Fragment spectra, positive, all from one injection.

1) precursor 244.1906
[227.183 16%, 226.180 100% (C13H24NO2+), 208.170 13% (C13H22NO+), 198.186 5% (C12H24NO+), 181.178 4%, 181.159 5% (C12H21O+), 180.175 29% (C12H22N+), 173.133 4% (C13H17+), 163.148 16% (C12H19+), 124.112 3%, 121.101 6% (C9H13+), 111.080 3%, 107.085 7% (C8H11+), 97.101 6% (C7H13+), 95.085 8% (C7H11+), 93.070 4%, 83.086 9% (C6H11+), 81.070 10% (C6H9+), 69.070 4%, 67.055 3%]
Annotation: Ion C13H26NO3+, likely [M+H]+ of C13H25NO3; structure open. Retention 229 s.
Chance of each structure for C13H25NO3 [M+H]+: 13-amino-13-oxotridecanoic acid, NC(=O)CCCCCCCCCCCC(=O)O (in silico) 21%; none of these 79%

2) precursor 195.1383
[195.138 25% (C12H19O2+ (precursor)), 177.127 12% (C12H17O+), 172.978 10%, 159.117 17% (C12H15+), 149.961 11%, 149.133 26% (C11H17+), 135.117 39% (C10H15+), 133.101 36% (C10H13+), 131.951 13%, 131.085 12% (C10H11+), 126.972 9%, 125.964 8%, 121.101 16% (C9H13+), 117.070 14% (C9H9+), 111.081 11% (C7H11O+), 107.086 29% (C8H11+), 97.065 9% (C6H9O+), 95.086 28% (C7H11+), 93.070 57% (C7H9+), 91.054 31% (C7H7+), 89.060 13%, 83.086 22% (C6H11+), 81.070 100% (C6H9+), 81.034 14% (C5H5O+), 79.054 31% (C6H7+), 69.070 21% (C5H9+), 67.055 61% (C5H7+), 55.055 16% (C4H7+)]
Annotation: The ion is C12H19O2+. Retention 231 s.

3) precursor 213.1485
[195.138 14% (C12H19O2+), 179.143 12%, 177.128 9% (C12H17O+), 161.132 21%, 159.117 22% (C12H15+), 150.136 9%, 149.133 50% (C11H17+), 135.117 26% (C10H15+), 133.101 27% (C10H13+), 131.086 8% (C10H11+), 121.101 18% (C9H13+), 119.086 9% (C9H11+), 117.070 14% (C9H9+), 111.081 12% (C7H11O+), 109.101 11% (C8H13+), 107.086 29% (C8H11+), 97.065 20% (C6H9O+), 95.086 58% (C7H11+), 93.070 52% (C7H9+), 91.054 16% (C7H7+), 88.076 11%, 85.065 12% (C5H9O+), 83.086 27% (C6H11+), 81.070 100% (C6H9+), 79.054 24% (C6H7+), 69.070 23% (C5H9+), 67.055 56% (C5H7+), 55.055 12% (C4H7+)]
Annotation: The ion is C12H21O3+. Retention 231 s.

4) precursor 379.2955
[379.296 25% (C22H39N2O3+ (precursor)), 362.288 25%, 361.285 100% (C22H37N2O2+), 345.262 11%, 344.258 46% (C22H34NO2+), 290.211 12% (C18H28NO2+), 273.184 12%, 255.174 8%, 245.189 11% (C17H25O+), 227.179 5%, 203.107 4% (C13H15O2+), 175.112 4% (C12H15O+), 175.075 11% (C11H11O2+), 171.117 4% (C13H15+), 163.075 13% (C10H11O2+), 161.096 5% (C11H13O+), 151.076 9% (C9H11O2+), 147.080 14% (C10H11O+), 123.117 7% (C9H15+), 109.102 10% (C8H13+), 107.085 5% (C8H11+), 95.086 5% (C7H11+), 81.070 13% (C6H9+), 72.081 58% (C4H10N+), 70.065 5% (C4H8N+), 69.070 6% (C5H9+), 67.054 12% (C5H7+), 55.055 5% (C4H7+)]
Annotation: Ion C22H39N2O3+, likely [M+H]+ of C22H38N2O3; structure open. Retention 233 s.

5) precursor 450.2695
[416.236 5%, 415.232 21% (C21H35O8+), 397.222 8% (C21H33O7+), 246.142 14%, 245.138 100% (C12H21O5+), 228.131 13%, 227.128 71% (C12H19O4+), 190.116 5%, 189.112 40% (C9H17O4+), 171.102 17% (C9H15O3+), 153.091 4%, 143.107 3%, 135.081 7% (C9H11O+), 126.100 4%, 125.096 42% (C8H13O+), 109.101 4%, 107.086 7% (C8H11+), 97.101 25% (C7H13+), 83.086 6% (C6H11+), 81.070 4%, 67.055 5% (C5H7+), 55.055 6% (C4H7+)]
Annotation: Best ion formula, uncertain: C21H40NO9+. Retention 240 s.

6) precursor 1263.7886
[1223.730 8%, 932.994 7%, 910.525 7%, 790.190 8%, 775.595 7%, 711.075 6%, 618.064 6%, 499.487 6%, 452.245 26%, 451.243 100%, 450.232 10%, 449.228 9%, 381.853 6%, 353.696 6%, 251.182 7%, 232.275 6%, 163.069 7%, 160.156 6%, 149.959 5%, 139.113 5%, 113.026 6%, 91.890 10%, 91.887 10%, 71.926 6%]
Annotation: Unknown. Retention 243 s.

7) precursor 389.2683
[389.268 13% (C24H37O4+ (precursor)), 372.261 11%, 371.258 32% (C24H35O3+), 354.250 29%, 353.247 100% (C24H33O2+), 336.240 17%, 335.237 58% (C24H31O+), 317.226 23% (C24H29+), 308.245 10%, 307.242 45% (C23H31+), 271.169 20% (C18H23O2+), 253.159 14%, 245.154 18% (C16H21O2+), 244.141 12%, 243.138 47% (C16H19O2+), 235.148 13%, 227.143 11% (C16H19O+), 225.164 12% (C17H21+), 213.164 11% (C16H21+), 209.133 12% (C16H17+), 199.148 15% (C15H19+), 197.133 19% (C15H17+), 157.101 12% (C12H13+), 149.023 38% (C8H5O3+), 147.117 11% (C11H15+), 145.101 17% (C11H13+), 109.101 11% (C8H13+), 95.085 13% (C7H11+)]
Annotation: The ion is C24H37O4+. Retention 244 s.

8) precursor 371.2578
[371.258 54% (C24H35O3+ (precursor)), 354.251 26%, 353.247 100% (C24H33O2+), 336.240 14%, 335.237 40% (C24H31O+), 317.226 12% (C24H29+), 307.241 17%, 245.154 11% (C16H21O2+), 243.138 26% (C16H19O2+), 227.143 10% (C16H19O+), 211.148 12% (C16H19+), 199.148 10% (C15H19+), 197.133 14% (C15H17+), 175.112 11% (C12H15O+), 159.117 10% (C12H15+), 157.101 11% (C12H13+), 147.117 10% (C11H15+), 145.101 14% (C11H13+), 133.101 11% (C10H13+), 131.086 11% (C10H11+), 123.081 8% (C8H11O+), 121.101 11% (C9H13+), 119.086 12% (C9H11+), 109.101 9% (C8H13+), 105.070 9% (C8H9+), 95.085 14% (C7H11+), 93.070 11% (C7H9+), 81.070 10% (C6H9+)]
Annotation: The ion is C24H35O3+. Retention 245 s.

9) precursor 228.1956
[228.196 13% (C13H26NO2+ (precursor)), 211.169 8% (C13H23O2+), 193.159 28% (C13H21O+), 176.151 11%, 175.148 73% (C13H19+), 151.148 10% (C11H19+), 147.117 13% (C11H15+), 137.096 7%, 135.117 7% (C10H15+), 133.101 21% (C10H13+), 123.117 7% (C9H15+), 121.101 7% (C9H13+), 119.086 19% (C9H11+), 111.080 13% (C7H11O+), 109.101 62% (C8H13+), 107.086 7% (C8H11+), 105.070 7% (C8H9+), 97.101 32% (C7H13+), 97.065 9% (C6H9O+), 96.089 9%, 95.085 100% (C7H11+), 93.070 12% (C7H9+), 85.065 7% (C5H9O+), 83.086 42% (C6H11+), 81.070 42% (C6H9+), 69.070 23% (C5H9+), 67.054 30% (C5H7+), 55.055 17% (C4H7+)]
Annotation: The ion is C13H26NO2+. Class: Fatty Acyls. Retention 246 s.

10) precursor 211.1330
[211.133 9% (C12H19O3+ (precursor)), 193.159 9%, 193.123 13% (C12H17O2+), 175.148 19%, 150.063 9%, 149.060 100% (C9H9O2+), 147.117 8% (C11H15+), 133.101 13% (C10H13+), 119.086 14% (C9H11+), 111.080 9% (C7H11O+), 109.101 22% (C8H13+), 107.086 8% (C8H11+), 105.070 7% (C8H9+), 105.033 55% (C7H5O+), 97.101 8% (C7H13+), 97.065 7% (C6H9O+), 95.085 31% (C7H11+), 95.049 9% (C6H7O+), 93.070 8% (C7H9+), 91.054 9% (C7H7+), 83.086 24% (C6H11+), 81.070 24% (C6H9+), 81.034 16% (C5H5O+), 80.948 8%, 79.054 7% (C6H7+), 69.070 12% (C5H9+), 67.055 13% (C5H7+), 55.055 11% (C4H7+)]
Annotation: The ion is C12H19O3+. Retention 249 s.

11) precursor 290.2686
[290.269 100% (C16H36NO3+ (precursor)), 273.184 1%, 272.258 3% (C16H34NO2+), 243.251 7%, 242.248 38% (C15H32NO+), 169.086 3%, 166.086 2%, 145.101 1%, 139.076 2%, 123.080 1%, 122.081 9% (C4H12NO3+), 121.101 1%, 118.086 4% (C5H12NO2+), 107.085 1%, 97.065 2% (C6H9O+), 95.085 2% (C7H11+), 91.888 3%, 88.076 6% (C4H10NO+), 86.060 1%, 85.101 2%, 81.070 2% (C6H9+), 74.060 7% (C3H8NO+), 71.086 3% (C5H11+), 69.070 1%, 60.045 2% (C2H6NO+), 58.066 5% (C3H8N+), 57.070 5% (C4H9+), 56.050 4% (C3H6N+)]
Annotation: The ion is C16H36NO3+. Retention 255 s.

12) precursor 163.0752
[163.075 28% (C10H11O2+ (precursor)), 140.030 7%, 139.982 9%, 118.035 4%, 106.037 9%, 105.034 100% (C7H5O+), 100.024 12%, 89.060 3%]
Annotation: The ion is C10H11O2+. Retention 256 s.
Chance of each structure: 3-hydroxypropyl benzoate, O=C(OCCCO)c1ccccc1 as [M+H-H2O]+ 5%; Benzoylacetone, CC(=O)CC(=O)c1ccccc1 as [M+H]+ 5%; Allyl benzoate, C=CCOC(=O)c1ccccc1 as [M+H]+ 4%; none of these 86%

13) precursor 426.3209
[374.277 10%, 373.274 32% (C24H37O3+), 372.261 6%, 356.266 29%, 355.263 100% (C24H35O2+), 337.253 7% (C24H33O+), 319.242 5%, 245.153 6%, 227.179 3% (C17H23+), 227.143 4% (C16H19O+), 213.164 7% (C16H21+), 209.133 3% (C16H17+), 199.148 4% (C15H19+), 161.132 3% (C12H17+), 159.117 5% (C12H15+), 147.117 4% (C11H15+), 145.101 5% (C11H13+), 107.086 4% (C8H11+), 95.085 3% (C7H11+)]
Annotation: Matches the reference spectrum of cholic acid. Formula C24H40O5, ion [M+NH4]+, structure CC(CCC(=O)O)C1CCC2C3C(O)CC4CC(O)CCC4(C)C3CC(O)C12C. Retention 256 s.

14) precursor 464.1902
[460.331 4%, 393.087 5%, 294.187 4%, 193.086 17% (C11H13O3+), 175.016 4%, 150.063 8%, 150.027 6%, 149.060 100% (C9H9O2+), 149.023 46% (C8H5O3+), 109.101 4% (C8H13+), 105.034 12% (C7H5O+), 99.068 4%, 89.060 14% (C4H9O2+)]
Annotation: Ion C23H30NO9+, likely [M+NH4]+ of C23H26O9; structure open. Class: Benzene and substituted derivatives. Retention 259 s.
Chance of each structure for C23H26O9 [M+NH4]+: O=C(OCCOCCOC(=O)c1ccccc1C(=O)OCCOCCO)c1ccccc1 (in silico) 23%; none of these 77%

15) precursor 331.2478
[296.230 24%, 295.227 100% (C18H31O3+), 279.231 27%, 279.195 16%, 277.216 67% (C18H29O2+), 185.117 20%, 165.128 24% (C11H17O+), 165.055 36%, 155.107 18%, 149.096 19% (C10H13O+), 149.060 47% (C9H9O2+), 139.112 39% (C9H15O+), 125.096 23% (C8H13O+), 121.101 48% (C9H13+), 113.096 37% (C7H13O+), 109.101 25% (C8H13+), 107.085 24% (C8H11+), 99.080 18% (C6H11O+), 97.101 18% (C7H13+), 95.085 65% (C7H11+), 93.070 26% (C7H9+), 85.101 30% (C6H13+), 81.070 45% (C6H9+), 79.054 19% (C6H7+), 71.086 24% (C5H11+), 69.070 29% (C5H9+), 67.055 25% (C5H7+), 57.070 22% (C4H9+)]
Annotation: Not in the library, but it fragments like FA 18:1;O2 offset by +15.9949 = +O. So [M+H]+ of C18H34O5. The scaffold is a hypothesis. Retention 266 s.

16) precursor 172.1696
[172.170 100% (C10H22NO+ (precursor)), 150.014 53%, 149.961 3%, 149.940 7%, 148.977 15%, 142.146 12%, 132.004 15%, 130.966 7%, 128.144 19% (C8H18N+), 122.019 31%, 113.108 4%, 111.080 4%, 109.101 7% (C8H13+), 102.091 11% (C5H12NO+), 101.116 6%, 100.112 100% (C6H14N+), 89.071 10%, 88.076 22% (C4H10NO+), 86.096 6% (C5H12N+), 83.086 3%, 74.060 6% (C3H8NO+), 72.081 6% (C4H10N+), 72.045 7% (C3H6NO+), 67.054 7% (C5H7+), 60.045 3%, 57.070 10% (C4H9+)]
Annotation: Ion C10H22NO+, likely [M+H]+ of C10H21NO; structure open. Retention 268 s.
Chance of each structure for C10H21NO [M+H]+: N,N-Dimethyloctanamide, CCCCCCCC(=O)N(C)C 8%; N-pentylpentanamide, CCCCCNC(=O)CCCC 5%; Decanamide, CCCCCCCCCC(N)=O 5%; none of these 82%

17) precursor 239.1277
[198.222 6%, 188.837 6%, 181.102 7%, 164.079 14%, 163.075 86% (C10H11O2+), 127.112 6% (C8H15O+), 123.081 17% (C8H11O+), 121.101 10% (C9H13+), 116.850 5%, 107.086 9% (C8H11+), 105.033 100% (C7H5O+), 100.112 9%, 95.086 12% (C7H11+), 93.070 7% (C7H9+), 91.054 21% (C7H7+), 89.060 16% (C4H9O2+), 81.070 6% (C6H9+), 79.054 6% (C6H7+), 71.086 10% (C5H11+), 69.070 9% (C5H9+), 63.064 5%, 59.050 73% (C3H7O+), 57.070 6% (C4H9+)]
Annotation: Ion C13H19O4+, likely [M+H]+ of C13H18O4; structure open. Retention 271 s.

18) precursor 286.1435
[286.143 68% (C17H20NO3+ (precursor)), 202.058 13%, 201.055 100% (C12H9O3+ (*C(=O)C=CC=Cc1ccc2c(c1)OCO2)), 173.060 4% (C11H9O2+ (*C=CC=Cc1ccc2c(c1)OCO2)), 171.044 5% (C11H7O2+), 143.049 4% (C10H7O+), 135.044 18% (C8H7O2+), 112.076 7% (C6H10NO+ (*C(=O)N1CCCCC1)), 86.096 3% (C5H12N+ (*N1CCCCC1)), 84.081 3% (C5H10N+ tetrahydropyridinium (piperidine type)), 69.070 3% (C5H9+)]
Annotation: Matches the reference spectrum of Piperine. Formula C17H19NO3, ion [M+H]+, structure O1COc2ccc(C=CC=CC(=O)N3CCCCC3)cc21. Retention 277 s.

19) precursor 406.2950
[406.294 20% (C24H40NO4+ (precursor)), 399.862 8%, 390.272 23%, 389.268 100% (C24H37O4+), 372.261 14%, 371.258 41% (C24H35O3+), 354.251 17%, 353.247 84% (C24H33O2+), 336.240 8%, 335.237 42% (C24H31O+), 325.253 10% (C23H33O+), 314.962 7%, 245.250 7%, 229.159 8% (C16H21O+), 225.163 8%, 195.123 7%, 185.133 7% (C14H17+), 147.117 10% (C11H15+), 145.101 8% (C11H13+), 133.981 6%, 133.101 7% (C10H13+), 125.096 10% (C8H13O+), 119.086 8% (C9H11+), 109.101 10% (C8H13+), 105.070 10% (C8H9+), 97.065 10% (C6H9O+), 91.889 14%, 85.065 7% (C5H9O+)]
Annotation: The ion is C24H40NO4+. Retention 287 s.

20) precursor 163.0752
[163.075 28% (C10H11O2+ (precursor)), 141.880 4%, 140.030 9%, 139.982 7%, 131.974 6%, 127.115 6%, 126.897 5%, 113.964 10%, 105.034 100% (C7H5O+), 100.024 31%, 89.060 14%, 83.060 9%, 82.014 15%, 79.937 5%, 72.937 5%, 60.016 5%]
Annotation: The ion is C10H11O2+. Retention 294 s.
Chance of each structure: Benzoylacetone, CC(=O)CC(=O)c1ccccc1 as [M+H]+ 30%; Allyl benzoate, C=CCOC(=O)c1ccccc1 as [M+H]+ 7%; 3-hydroxypropyl benzoate, O=C(OCCCO)c1ccccc1 as [M+H-H2O]+ 5%; 2-hydroxypropyl benzoate, CC(O)COC(=O)c1ccccc1 as [M+H-H2O]+ 4%; none of these 54%

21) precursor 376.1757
[337.104 14%, 150.063 10%, 149.060 100% (C9H9O2+ (*CCOC(=O)c1ccccc1)), 105.033 8% (C7H5O+ benzoyl)]
Annotation: C20H22O6, seen as [M+NH4]+; assigned to Triethylene glycol dibenzoate, O=C(OCCOCCOCCOC(=O)c1ccccc1)c1ccccc1. Retention 303 s.
Chance of each structure for C20H22O6 [M+NH4]+: Triethylene glycol dibenzoate, O=C(OCCOCCOCCOC(=O)c1ccccc1)c1ccccc1 90%; none of these 10%

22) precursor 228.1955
[211.170 15% (C13H23O2+), 193.159 25% (C13H21O+), 175.148 60% (C13H19+), 163.965 33%, 163.940 16%, 151.039 47%, 149.133 21% (C11H17+), 147.117 22% (C11H15+), 137.096 14%, 135.117 21% (C10H15+), 133.101 20% (C10H13+), 121.101 20% (C9H13+), 119.086 20% (C9H11+), 116.952 25%, 111.080 16% (C7H11O+), 109.101 96% (C8H13+), 97.101 36% (C7H13+), 96.089 16%, 95.086 100% (C7H11+), 93.070 19% (C7H9+), 92.981 17%, 91.980 18%, 90.977 61%, 83.086 66% (C6H11+), 81.070 54% (C6H9+), 69.070 30% (C5H9+), 67.054 24% (C5H7+), 55.055 31% (C4H7+)]
Annotation: The ion is C13H26NO2+. Retention 307 s.

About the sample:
Source: Homo sapiens
Acquired on: Q Exactive
Clinical group: schizophrenia
Material: stool
Method: positive mode, Q Exactive
Study: Schizophrenia and aging study
Tags: Metabolomics, Stool, LC/MS
Repository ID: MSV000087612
